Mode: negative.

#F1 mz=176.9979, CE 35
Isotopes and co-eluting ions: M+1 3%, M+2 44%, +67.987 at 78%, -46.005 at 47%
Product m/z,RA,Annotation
92.995,1000,C3F3- loss of CH2F2O2
44.998,123,CHO2-
113.001,53,C3HF4- loss of CHFO2
90.999,33,
128.995,29,
143.844,27,
89.003,25,
91.055,24,
40.983,23,
43.004,23,
Ion formula C4H2F5O2-; adduct and structure open. RT 8.1 min.

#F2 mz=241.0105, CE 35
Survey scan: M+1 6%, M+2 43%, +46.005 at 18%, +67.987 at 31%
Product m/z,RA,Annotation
116.995,1000,C5F3-
68.995,867,CF3-
132.990,667,
137.001,655,C5HF4-
154.992,598,C5F5- loss of CH4F2O2
92.995,410,C3F3-
104.995,350,C4F3-
157.008,285,C5H2F5- loss of CH2F2O2
87.008,239,
62.988,228,CFO2-
152.996,214,C5HF4O- loss of CH3F3O
150.915,192,
59.013,179,C2H3O2-
128.995,159,
215.775,158,
144.991,157,C3HF4O2- loss of C3H3F3
75.005,135,C3HF2-
47.052,118,
Ion formula C6H4F7O2-; adduct and structure open. RT 7.9 min.

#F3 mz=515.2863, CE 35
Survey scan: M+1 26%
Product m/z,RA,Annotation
75.008,1000,C2H3O3-
85.029,801,C4H5O2-
113.024,738,C5H5O3-
515.284,624,C26H43O10- (precursor)
71.013,308,C3H3O2-
59.013,239,C2H3O2-
87.008,185,C3H3O3-
72.993,165,C2HO3-
116.011,99,
73.029,97,C3H5O2-
99.008,91,C4H3O3-
157.013,90,C6H5O5-
95.013,83,C5H3O2-
129.019,76,C5H5O4-
174.955,41,
112.985,37,
229.958,34,
397.258,33,
117.019,29,
83.014,29,
87.045,28,
99.045,28,
320.795,27,
339.345,27,
141.075,26,
164.839,26,
444.384,25,
C26H43O10-; most likely C26H44O10 as [M-H]-. No structure assigned. RT 8.1 min.

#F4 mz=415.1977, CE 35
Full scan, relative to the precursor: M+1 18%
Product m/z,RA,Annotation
113.024,1000,C5H5O3-
59.013,958,C2H3O2-
85.029,854,C4H5O2-
72.993,712,C2HO3-
71.013,622,C3H3O2-
415.196,522,C20H31O9- (precursor)
87.008,479,C3H3O3-
75.008,443,C2H3O3-
193.034,263,C6H9O7-
101.024,233,C4H5O3-
112.985,227,
73.029,213,C3H5O2-
95.013,208,C5H3O2-
239.165,204,C14H23O3-
57.034,168,C3H5O-
103.003,138,C3H3O4-
89.024,135,C3H5O3-
116.011,119,
131.034,118,C5H7O4-
99.008,113,C4H3O3-
68.995,104,
175.024,96,C6H7O6-
133.014,84,C4H5O5-
230.986,79,
94.994,77,
115.003,77,C4H3O4-
111.008,69,C5H3O3-
233.002,68,
C20H31O9-; most likely C20H32O9 as [M-H]-. No structure assigned. RT 8.0 min.

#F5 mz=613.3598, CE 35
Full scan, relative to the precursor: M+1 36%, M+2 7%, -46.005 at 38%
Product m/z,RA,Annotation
613.358,1000,C32H53O11- (precursor)
75.008,460,C2H3O3-
113.024,343,C5H5O3-
85.029,294,C4H5O2-
71.013,131,C3H3O2-
87.008,65,C3H3O3-
99.008,42,C4H3O3-
116.928,36,
95.013,33,C5H3O2-
72.993,29,C2HO3-
435.311,16,
117.928,16,
112.016,16,
157.014,15,
129.019,15,
73.029,14,
175.024,14,
115.003,12,
89.024,12,
495.333,12,
117.019,10,
Ion formula probably C32H53O11-. RT 8.2 min.

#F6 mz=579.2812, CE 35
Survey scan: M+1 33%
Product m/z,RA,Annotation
579.279,1000,C30H43O11- (precursor)
75.008,693,C2H3O3-
113.024,552,C5H5O3-
385.237,369,C24H33O4-
85.029,321,C4H5O2-
71.013,290,C3H3O2-
72.993,281,C2HO3-
116.011,260,
193.034,215,C6H9O7-
87.008,193,C3H3O3-
99.008,136,C4H3O3-
367.226,97,C24H31O3-
175.024,96,C6H7O6-
403.249,96,
156.011,91,
370.213,91,C23H30O4-•
112.016,79,C5H4O3-•
355.990,77,
192.989,76,
85.031,74,
103.004,71,C3H3O4-
335.080,69,
124.031,67,
326.900,67,
76.874,65,
180.950,64,
Ion formula probably C30H43O11-. RT 8.2 min.

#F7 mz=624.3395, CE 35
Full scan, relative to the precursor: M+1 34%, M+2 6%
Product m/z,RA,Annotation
74.024,1000,C2H4NO2-
448.306,783,
624.338,542,C32H50NO11- (precursor)
113.024,336,C5H5O3-
85.029,180,C4H5O2-
75.008,140,C2H3O3-
175.024,105,C6H7O6-
71.013,84,C3H3O2-
99.008,61,C4H3O3-
95.013,58,C5H3O2-
386.305,55,C25H40NO2-
115.003,40,C4H3O4-
129.019,32,
102.956,27,
87.008,25,
117.019,20,
C32H50NO11-; most likely C32H51NO11 as [M-H]-. No structure assigned. Likely class: Steroids and steroid derivatives. RT 8.2 min.
Chance of each structure for C32H51NO11 [M-H]-: Glycochenodeoxycholic acid 3-glucuronide, CC(CCC(=O)NCC(=O)O)C1CCC2C3C(O)CC4CC(OC5OC(C(=O)O)C(O)C(O)C5O)CCC4(C)C3CCC12C (0.18); CC(CCC(=O)NCC(=O)O)C1CCC2C3CCC4CC(OC5OC(C(=O)O)C(O)C(O)C5O)CCC4(C)C3CC(O)C12C (in silico) (0.04); something else (0.78)

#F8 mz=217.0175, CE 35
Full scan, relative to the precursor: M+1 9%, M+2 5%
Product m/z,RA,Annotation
137.060,1000,C8H9O2- loss of SO3
79.957,347,
122.037,163,C7H6O2-•
217.016,61,C8H9O5S- (precursor)
80.965,59,HO3S-
82.993,47,
68.995,45,
152.996,43,
104.995,26,
C8H9O5S-; most likely C8H10O5S as [M-H]-. No structure assigned. Likely class: Organic sulfuric acids and derivatives. RT 8.0 min.
Chance of each structure for C8H10O5S [M-H]-: 2-methoxy-4-methylphenol sulfate, COc1cc(C)ccc1OS(=O)(=O)O (0.26); something else (0.74)

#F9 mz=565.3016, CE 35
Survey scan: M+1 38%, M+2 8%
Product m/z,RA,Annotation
565.300,1000,C30H45O10- (precursor)
75.008,988,C2H3O3-
113.024,924,C5H5O3-
85.029,812,C4H5O2-
193.034,573,C6H9O7-
281.247,455,C18H33O2-
72.993,371,C2HO3-
71.013,283,C3H3O2-
87.008,180,C3H3O3-
389.269,179,
371.258,160,C24H35O3-
95.013,134,C5H3O2-
99.008,113,C4H3O3-
73.029,111,C3H5O2-
175.024,94,C6H7O6-
116.011,89,
103.003,86,C3H3O4-
101.024,85,C4H5O3-
157.013,82,C6H5O5-
133.014,81,C4H5O5-
89.024,80,C3H5O3-
131.034,73,C5H7O4-
115.003,66,C4H3O4-
224.069,55,
503.303,54,
129.019,52,C5H5O4-
280.235,49,
506.322,46,
C30H45O10-; most likely C30H46O10 as [M-H]-. No structure assigned. Likely class: Steroids and steroid derivatives. RT 8.1 min.

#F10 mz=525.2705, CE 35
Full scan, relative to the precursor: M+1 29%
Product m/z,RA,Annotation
525.269,1000,C27H41O10- (precursor)
75.008,605,C2H3O3-
85.029,469,C4H5O2-
113.024,454,C5H5O3-
174.955,73,
71.013,69,C3H3O2-
95.013,69,C5H3O2-
112.985,57,
99.008,51,C4H3O3-
319.227,48,
87.008,48,C3H3O3-
72.993,38,C2HO3-
175.024,29,C6H7O6-
235.247,28,
67.087,26,
68.997,24,
501.290,24,
122.957,24,
92.979,22,
C27H41O10-; most likely C27H42O10 as [M-H]-. No structure assigned. RT 8.0 min.

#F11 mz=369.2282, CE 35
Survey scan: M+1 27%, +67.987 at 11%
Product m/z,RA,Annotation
169.086,1000,C9H13O3-
195.102,304,C11H15O3-
125.096,111,C8H13O- from *C=CC(O)CCCCC
177.091,66,C11H13O2-
151.112,51,C10H15O-
69.034,47,C4H5O-
216.989,43,
178.992,42,
141.091,33,C8H13O2-
59.013,31,C2H3O2- acetate or sugar cross-ring ion
68.995,29,
244.984,29,
128.995,27,
94.995,26,
112.985,23,
198.999,20,
57.034,20,
[M-H]-, C20H34O6, CCCCCC(O)C=CC1OC(O)CC(O)C1CC=CCCCC(=O)O, TXB2 [level 2]. Compound class: Lipids and lipid-like molecules > Fatty Acyls. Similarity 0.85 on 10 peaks. RT 8.1 min.

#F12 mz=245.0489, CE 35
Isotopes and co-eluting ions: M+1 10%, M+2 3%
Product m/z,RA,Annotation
165.091,1000,C10H13O2- loss of SO3
80.965,714,HO3S-
79.957,567,
245.048,289,C10H13O5S- (precursor)
108.021,183,C6H4O2-•
164.083,156,C10H12O2-•
180.989,112,
68.995,91,
87.008,74,C3H3O3-
128.995,55,
156.990,26,
59.013,26,
204.990,24,
Ion formula C10H13O5S-; adduct and structure open. Likely class: Organic sulfuric acids and derivatives. RT 8.2 min.

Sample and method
Organism or sample type: Homo sapiens
Instrument: Thermo Orbitrap Fusion Lumos Tribrid
Treatment: CD19 CAR T cell therapy
Material: bone marrow serum
Clinical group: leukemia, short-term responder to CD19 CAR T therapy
Method: reversed-phase negative
Time: day 28 after CAR T infusion
Sample: outcome: Short term responders
Title: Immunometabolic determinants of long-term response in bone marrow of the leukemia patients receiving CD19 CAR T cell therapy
